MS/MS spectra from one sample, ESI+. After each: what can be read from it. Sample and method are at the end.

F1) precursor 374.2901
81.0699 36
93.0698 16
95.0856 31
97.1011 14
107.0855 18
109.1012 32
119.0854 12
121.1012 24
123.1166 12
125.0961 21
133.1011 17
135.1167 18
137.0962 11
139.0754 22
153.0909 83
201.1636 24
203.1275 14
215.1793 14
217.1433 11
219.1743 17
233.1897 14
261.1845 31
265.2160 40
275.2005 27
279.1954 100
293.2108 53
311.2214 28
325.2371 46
Ion C20H40NO5+, likely [M+NH4]+ of C20H36O5; structure open. Retention time: 6.5 min.
Peak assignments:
- 81.0699 C6H9+
- 93.0698 C7H9+
- 95.0856 C7H11+
- 97.1011 C7H13+
- 107.0855 C8H11+
- 109.1012 C8H13+
- 119.0854 C9H11+
- 123.1166 C9H15+
- 133.1011 C10H13+
- 135.1167 C10H15+
- 137.0962 C9H13O+
- 139.0754 C8H11O2+
- 153.0909 C9H13O2+
- 201.1636 C15H21+
- 203.1275 C10H19O4+
- 217.1433 C11H21O4+
- 261.1845 C17H25O2+
- 265.2160 C17H29O2+
- 275.2005 C18H27O2+ (C2H13NO3 lost)
- 279.1954 C17H27O3+ (C3H13NO2 lost)
- 293.2108 C18H29O3+ (C2H11NO2 lost)
- 311.2214 C18H31O4+ (C2H9NO lost)
- 325.2371 C19H33O4+ (CH7NO lost)

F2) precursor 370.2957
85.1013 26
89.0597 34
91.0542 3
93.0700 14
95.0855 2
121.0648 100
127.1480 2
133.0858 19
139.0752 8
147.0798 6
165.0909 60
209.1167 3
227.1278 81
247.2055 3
Ion C21H40NO4+, likely [M+NH4]+ of C21H36O4; structure open. Retention time: 6.4 min.
Peak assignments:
- 85.1013 C6H13+
- 93.0700 C7H9+
- 121.0648 C8H9O+
- 139.0752 C8H11O2+
- 147.0798 C10H11O+
- 165.0909 C10H13O2+
- 227.1278 C12H19O4+
Structure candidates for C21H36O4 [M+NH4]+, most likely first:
- 29% CCCCCCC(C)(C)c1ccc(OCCOCCOCCO)cc1
- 71% something else

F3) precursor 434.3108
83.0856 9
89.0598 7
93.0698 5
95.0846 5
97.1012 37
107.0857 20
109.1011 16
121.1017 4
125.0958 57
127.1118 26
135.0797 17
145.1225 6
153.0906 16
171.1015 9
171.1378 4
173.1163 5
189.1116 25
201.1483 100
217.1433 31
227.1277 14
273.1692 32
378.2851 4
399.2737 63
Ion C22H44NO7+, likely [M+NH4]+ of C22H40O7; structure open. Retention time: 6.5 min.
Peak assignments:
- 83.0856 C6H11+
- 89.0598 C4H9O2+
- 93.0698 C7H9+
- 95.0846 C7H11+
- 97.1012 C7H13+
- 107.0857 C8H11+
- 109.1011 C8H13+
- 127.1118 C8H15O+
- 145.1225 C8H17O2+
- 153.0906 C9H13O2+
- 171.1015 C9H15O3+
- 173.1163 C9H17O3+
- 189.1116 C9H17O4+
- 201.1483 C11H21O3+
- 217.1433 C11H21O4+
- 227.1277 C12H19O4+
- 273.1692 C14H25O5+
- 399.2737 C22H39O6+ (H2O + NH3 lost)
Structure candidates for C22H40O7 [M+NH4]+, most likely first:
- 5% CCCCCCCC(=O)OCC(CO)OC(=O)CCCCCCCC(=O)OCC (in silico)
- 5% CCCCCCCC(=O)OCC(O)COC(=O)CCCCCCCC(=O)OCC (in silico)
- 4% CCCCCCCC(=O)OC(CO)COC(=O)CCCCCCCC(=O)OCC (in silico)
- 86% something else

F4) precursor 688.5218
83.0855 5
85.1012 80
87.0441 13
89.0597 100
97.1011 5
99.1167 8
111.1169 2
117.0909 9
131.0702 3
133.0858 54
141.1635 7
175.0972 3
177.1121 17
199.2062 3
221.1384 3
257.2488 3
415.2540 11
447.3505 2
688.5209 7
Level 3: related to the [M+NH4]+ ion of Polidocanol, CCCCCCCCCCCCOCCOCCOCCOCCOCCOCCOCCOCCOCCO, with +C4H8O2 (+88.0524 Da). Likely C34H70O12, observed as [M+NH4]+. The formula is firmer than the structure. Retention time: 6.5 min.
Peak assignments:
- 83.0855 C6H11+
- 85.1012 C6H13+
- 87.0441 C4H7O2+
- 89.0597 C4H9O2+
- 97.1011 C7H13+
- 99.1167 C7H15+
- 111.1169 C8H15+
- 117.0909 C6H13O2+
- 131.0702 C6H11O3+
- 133.0858 C6H13O3+
- 175.0972 C8H15O4+
- 177.1121 C8H17O4+
- 221.1384 C10H21O5+
- 415.2540 C18H39O10+
- 688.5209 precursor

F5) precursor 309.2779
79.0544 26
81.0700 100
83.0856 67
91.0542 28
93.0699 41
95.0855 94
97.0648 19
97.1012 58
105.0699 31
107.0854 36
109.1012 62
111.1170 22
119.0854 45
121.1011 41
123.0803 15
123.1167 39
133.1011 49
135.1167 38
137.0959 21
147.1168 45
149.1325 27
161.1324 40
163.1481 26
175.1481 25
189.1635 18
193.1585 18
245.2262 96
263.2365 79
C20H36O2, seen as [M+H]+: FA 18:2 ethyl ester. Retention time: 6.6 min.
Peak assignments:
- 79.0544 C6H7+
- 81.0700 C6H9+
- 83.0856 C6H11+
- 91.0542 C7H7+
- 93.0699 C7H9+
- 95.0855 C7H11+
- 97.0648 C6H9O+
- 97.1012 C7H13+
- 105.0699 C8H9+
- 107.0854 C8H11+
- 109.1012 C8H13+
- 111.1170 C8H15+
- 119.0854 C9H11+
- 123.1167 C9H15+
- 133.1011 C10H13+
- 135.1167 C10H15+
- 147.1168 C11H15+
- 149.1325 C11H17+
- 161.1324 C12H17+
- 163.1481 C12H19+
- 245.2262 C18H29+ (C2H8O2 lost)
- 263.2365 C18H31O+ (C2H6O lost)

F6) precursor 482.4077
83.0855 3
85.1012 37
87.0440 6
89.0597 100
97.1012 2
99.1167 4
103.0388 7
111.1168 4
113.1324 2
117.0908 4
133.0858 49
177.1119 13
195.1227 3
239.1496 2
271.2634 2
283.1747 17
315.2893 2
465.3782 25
Ion C25H56NO7+, likely [M+NH4]+ of C25H52O7; structure open. Retention time: 6.6 min.
Peak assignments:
- 85.1012 C6H13+
- 87.0440 C4H7O2+
- 103.0388 C4H7O3+
- 111.1168 C8H15+
- 283.1747 C12H27O7+
- 465.3782 C25H53O7+ (NH3 lost)
Structure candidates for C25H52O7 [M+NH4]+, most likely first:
- 30% CCCCCCCCCCCCCOCCOCCOCCOCCOCCOCCO
- 9% CC(C)CCCCCCCCCCOCCOCCOCCOCCOCCOCCO
- 61% something else

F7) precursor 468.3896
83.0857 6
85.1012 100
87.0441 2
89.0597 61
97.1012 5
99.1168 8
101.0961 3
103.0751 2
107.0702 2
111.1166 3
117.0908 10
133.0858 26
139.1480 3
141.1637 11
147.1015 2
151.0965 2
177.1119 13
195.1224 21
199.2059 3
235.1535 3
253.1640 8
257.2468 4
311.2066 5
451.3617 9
Ion C24H54NO7+, likely [M+NH4]+ of C24H50O7; structure open. Retention time: 6.5 min.
Peak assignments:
- 83.0857 C6H11+
- 85.1012 C6H13+
- 97.1012 C7H13+
- 99.1168 C7H15+
- 117.0908 C6H13O2+
- 141.1637 C10H21+
- 195.1224 C8H19O5+
- 253.1640 C11H25O6+
- 311.2066 C14H31O7+
- 451.3617 C24H51O7+ (NH3 lost)
Structure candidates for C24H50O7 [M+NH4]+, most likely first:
- 15% CCCCCCCCCCOCC(C)OCC(C)OCCOCCOCCOCCO (in silico)
- 85% something else

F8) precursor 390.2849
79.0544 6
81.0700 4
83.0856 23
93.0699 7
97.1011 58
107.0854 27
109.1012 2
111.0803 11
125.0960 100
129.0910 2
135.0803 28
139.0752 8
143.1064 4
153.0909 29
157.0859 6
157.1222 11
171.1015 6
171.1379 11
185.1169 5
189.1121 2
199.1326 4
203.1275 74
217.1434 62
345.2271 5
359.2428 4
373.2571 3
Ion C20H40NO6+, likely [M+NH4]+ of C20H36O6; structure open. Retention time: 6.6 min.
Peak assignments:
- 79.0544 C6H7+
- 83.0856 C6H11+
- 93.0699 C7H9+
- 97.1011 C7H13+
- 107.0854 C8H11+
- 111.0803 C7H11O+
- 139.0752 C8H11O2+
- 143.1064 C8H15O2+
- 153.0909 C9H13O2+
- 157.0859 C8H13O3+
- 157.1222 C9H17O2+
- 171.1015 C9H15O3+
- 171.1379 C10H19O2+
- 185.1169 C10H17O3+
- 203.1275 C10H19O4+
- 217.1434 C11H21O4+
- 345.2271 C18H33O6+ (C2H7N lost)
- 359.2428 C19H35O6+ (CH5N lost)

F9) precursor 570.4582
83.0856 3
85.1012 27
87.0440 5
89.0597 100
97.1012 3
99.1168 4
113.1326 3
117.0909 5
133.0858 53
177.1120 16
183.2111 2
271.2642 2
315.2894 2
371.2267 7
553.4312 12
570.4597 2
Level 3: related to the [M+NH4]+ ion of Polidocanol, CCCCCCCCCCCCOCCOCCOCCOCCOCCOCCOCCOCCOCCO, with -CH2O (-30.0106 Da). Ion C29H64NO9+, neutral C29H60O9. The link is tentative. Retention time: 6.6 min.
Peak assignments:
- 83.0856 C6H11+
- 85.1012 C6H13+
- 87.0440 C4H7O2+
- 89.0597 C4H9O2+
- 97.1012 C7H13+
- 99.1168 C7H15+
- 113.1326 C8H17+
- 117.0909 C6H13O2+
- 133.0858 C6H13O3+
- 177.1120 C8H17O4+
- 183.2111 C13H27+
- 271.2642 C17H35O2+
- 371.2267 C16H35O9+
- 553.4312 C29H61O9+ (NH3 lost)
- 570.4597 precursor

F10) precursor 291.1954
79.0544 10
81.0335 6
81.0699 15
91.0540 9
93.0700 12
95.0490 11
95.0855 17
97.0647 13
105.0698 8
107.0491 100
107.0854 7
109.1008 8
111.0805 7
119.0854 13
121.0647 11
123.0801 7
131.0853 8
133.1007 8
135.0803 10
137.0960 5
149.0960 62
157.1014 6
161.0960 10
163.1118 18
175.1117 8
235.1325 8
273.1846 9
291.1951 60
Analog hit: FA 18:4 | [M+H]+ | delta +13.9793 | +O -H2. So [M+H]+ of C18H26O3. Probably CH2 oxidized to a carbonyl; the site is not known. The link is tentative. Retention time: 6.5 min.
Peak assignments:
- 79.0544 C6H7+
- 81.0335 C5H5O+
- 81.0699 C6H9+
- 91.0540 C7H7+
- 93.0700 C7H9+
- 95.0490 C6H7O+
- 95.0855 C7H11+
- 97.0647 C6H9O+
- 105.0698 C8H9+
- 107.0491 C7H7O+
- 107.0854 C8H11+
- 109.1008 C8H13+
- 111.0805 C7H11O+
- 119.0854 C9H11+
- 121.0647 C8H9O+
- 131.0853 C10H11+
- 133.1007 C10H13+
- 137.0960 C9H13O+
- 149.0960 C10H13O+
- 157.1014 C12H13+
- 161.0960 C11H13O+
- 163.1118 C11H15O+
- 175.1117 C12H15O+
- 235.1325 C14H19O3+ (C4H8 lost)
- 273.1846 C18H25O2+ (H2O lost)
- 291.1951 precursor

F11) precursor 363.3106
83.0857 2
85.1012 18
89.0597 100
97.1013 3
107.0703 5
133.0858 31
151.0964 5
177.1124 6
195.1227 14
The ion is C20H43O5+. Retention time: 6.6 min.
Peak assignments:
- 85.1012 C6H13+
- 107.0703 C4H11O3+
- 151.0964 C6H15O4+
- 195.1227 C8H19O5+

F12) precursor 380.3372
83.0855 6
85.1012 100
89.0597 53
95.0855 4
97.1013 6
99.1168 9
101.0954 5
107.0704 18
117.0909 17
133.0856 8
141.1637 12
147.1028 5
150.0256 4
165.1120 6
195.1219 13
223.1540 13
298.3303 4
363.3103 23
Ion C20H46NO5+, likely [M+NH4]+ of C20H42O5; structure open. Retention time: 6.6 min.
Peak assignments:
- 83.0855 C6H11+
- 85.1012 C6H13+
- 97.1013 C7H13+
- 99.1168 C7H15+
- 101.0954 C6H13O+
- 107.0704 C4H11O3+
- 117.0909 C6H13O2+
- 141.1637 C10H21+
- 165.1120 C7H17O4+
- 195.1219 C8H19O5+
- 223.1540 C10H23O5+
- 363.3103 C20H43O5+ (NH3 lost)

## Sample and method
Organism listed for the study: Homo sapiens
Acquired on: Q Exactive
Run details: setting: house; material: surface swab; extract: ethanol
Title: Homechem LCMS data
